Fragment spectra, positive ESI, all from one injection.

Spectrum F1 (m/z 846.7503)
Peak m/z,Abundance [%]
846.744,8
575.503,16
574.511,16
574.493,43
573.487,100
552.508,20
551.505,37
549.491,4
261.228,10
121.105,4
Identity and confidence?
triacylglycerol; TG 50:3; C53H96O6; [M+NH4]+. RT 8.2 min. Energy setting: 20.
Peaks:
m/z 551.505 C35H67O4+
m/z 573.487 C37H65O4+
m/z 575.503 C37H67O4+

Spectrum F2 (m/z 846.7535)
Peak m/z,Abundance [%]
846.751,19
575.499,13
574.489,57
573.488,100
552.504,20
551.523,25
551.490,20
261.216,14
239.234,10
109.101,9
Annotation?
Ion formula C53H100NO6+; adduct and structure open. Likely class: Glycerolipids. (p = 1.00). RT 8.2 min. Energy setting: 20.
Peaks:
m/z 109.101 C8H13+
m/z 573.488 C37H65O4+
m/z 574.489 C36H64NO4+
m/z 575.499 C37H67O4+
m/z 846.751 C53H100NO6+ (precursor)

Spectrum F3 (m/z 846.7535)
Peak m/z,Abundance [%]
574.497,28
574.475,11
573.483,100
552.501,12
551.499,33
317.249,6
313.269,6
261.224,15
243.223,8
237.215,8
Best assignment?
triacylglycerol; TG 50:3; C53H96O6; [M+NH4]+. Sum composition; the individual chains are not resolved. RT 8.2 min. Energy setting: 20.
Peaks:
m/z 317.249 C21H33O2+
m/z 551.499 C35H67O4+
m/z 573.483 C37H65O4+

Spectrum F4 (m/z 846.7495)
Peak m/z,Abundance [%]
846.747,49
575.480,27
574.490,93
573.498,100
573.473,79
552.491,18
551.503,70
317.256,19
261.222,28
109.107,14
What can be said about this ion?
Ion formula C53H100NO6+; adduct and structure open. Likely class: Glycerolipids. (p = 0.97). RT 8.2 min. Energy setting: 20.
Peaks:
m/z 261.222 C18H29O+
m/z 551.503 C35H67O4+
m/z 846.747 C53H100NO6+ (precursor)

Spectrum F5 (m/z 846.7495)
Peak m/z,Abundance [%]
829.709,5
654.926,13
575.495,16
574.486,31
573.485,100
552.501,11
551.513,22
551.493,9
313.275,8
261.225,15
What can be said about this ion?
Ion formula C53H100NO6+; adduct and structure open. Likely class: Glycerolipids. (p = 1.00). RT 8.2 min. Energy setting: 20.
Peaks:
m/z 313.275 C19H37O3+
m/z 552.501 C34H66NO4+
m/z 573.485 C37H65O4+
m/z 574.486 C36H64NO4+

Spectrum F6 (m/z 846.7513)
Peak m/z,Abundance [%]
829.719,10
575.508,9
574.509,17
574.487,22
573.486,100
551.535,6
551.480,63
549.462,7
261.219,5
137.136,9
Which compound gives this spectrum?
Ion formula C53H100NO6+; adduct and structure open. Likely class: Glycerolipids. (p = 0.94). RT 8.2 min. Energy setting: 20.
Peaks:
m/z 261.219 C18H29O+
m/z 551.535 C36H71O3+
m/z 573.486 C37H65O4+
m/z 574.509 C33H68NO6+
m/z 575.508 C37H67O4+

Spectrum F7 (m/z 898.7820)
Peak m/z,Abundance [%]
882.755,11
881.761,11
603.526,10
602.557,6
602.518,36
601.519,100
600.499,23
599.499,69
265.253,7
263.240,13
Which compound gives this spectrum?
Ion formula C57H104NO6+; adduct and structure open. Likely class: Glycerolipids. (p = 1.00). RT 8.3 min. Energy setting: 20.
Peaks:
m/z 265.253 C18H33O+
m/z 599.499 C39H67O4+
m/z 600.499 C38H66NO4+
m/z 601.519 C39H69O4+
m/z 602.518 C38H68NO4+
m/z 881.761 C57H101O6+
m/z 882.755 C56H100NO6+

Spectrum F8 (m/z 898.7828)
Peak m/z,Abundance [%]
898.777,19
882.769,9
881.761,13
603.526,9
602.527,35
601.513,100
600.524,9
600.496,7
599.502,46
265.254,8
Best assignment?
Lipid: TG 54:5 (C57H100O6, [M+NH4]+). RT 8.3 min. Energy setting: 20.
Peaks:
m/z 265.254 C18H33O+
m/z 599.502 C39H67O4+
m/z 600.496 C38H66NO4+
m/z 600.524 C35H70NO6+
m/z 881.761 C57H101O6+
m/z 898.777 C57H104NO6+ (precursor)

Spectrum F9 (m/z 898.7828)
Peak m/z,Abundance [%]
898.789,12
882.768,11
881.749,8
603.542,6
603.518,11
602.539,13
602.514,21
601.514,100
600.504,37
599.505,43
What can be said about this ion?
Ion formula C57H104NO6+; adduct and structure open. Likely class: Glycerolipids. (p = 0.99). RT 8.3 min. Energy setting: 20.
Peaks:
m/z 599.505 C39H67O4+
m/z 600.504 C38H66NO4+
m/z 601.514 C39H69O4+
m/z 602.514 C38H68NO4+
m/z 602.539 C35H72NO6+
m/z 898.789 C57H104NO6+ (precursor)

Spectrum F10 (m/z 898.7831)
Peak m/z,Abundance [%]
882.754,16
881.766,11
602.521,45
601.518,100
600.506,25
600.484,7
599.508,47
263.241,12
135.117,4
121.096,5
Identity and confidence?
[M+NH4]+ of TG 54:5, C57H100O6 (rule-based lipid annotation). RT 8.3 min. Energy setting: 20.
Peaks:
m/z 135.117 C10H15+
m/z 599.508 C39H67O4+
m/z 601.518 C39H69O4+
m/z 881.766 C57H101O6+
m/z 882.754 C56H100NO6+

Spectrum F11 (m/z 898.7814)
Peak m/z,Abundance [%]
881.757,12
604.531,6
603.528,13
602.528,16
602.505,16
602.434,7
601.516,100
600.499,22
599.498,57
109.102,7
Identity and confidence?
Ion formula C57H104NO6+; adduct and structure open. Likely class: Glycerolipids. (p = 0.99). RT 8.3 min. Energy setting: 20.
Peaks:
m/z 109.102 C8H13+
m/z 599.498 C39H67O4+
m/z 601.516 C39H69O4+
m/z 881.757 C57H101O6+

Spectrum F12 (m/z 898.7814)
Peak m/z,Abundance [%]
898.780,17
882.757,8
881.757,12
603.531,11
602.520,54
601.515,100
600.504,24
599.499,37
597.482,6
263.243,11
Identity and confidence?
Ion formula C57H104NO6+; adduct and structure open. Likely class: Glycerolipids. (p = 0.99). RT 8.3 min. Energy setting: 20.
Peaks:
m/z 597.482 C39H65O4+
m/z 599.499 C39H67O4+
m/z 600.504 C38H66NO4+
m/z 601.515 C39H69O4+
m/z 602.520 C38H68NO4+
m/z 603.531 C39H71O4+
m/z 881.757 C57H101O6+
m/z 882.757 C56H100NO6+
m/z 898.780 C57H104NO6+ (precursor)

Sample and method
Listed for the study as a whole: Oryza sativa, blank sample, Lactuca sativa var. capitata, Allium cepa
Acquired on: Waters Xevo G2 Q-Tof
Sample: tissue: rhizome; organism: Zingiber officinale
Project: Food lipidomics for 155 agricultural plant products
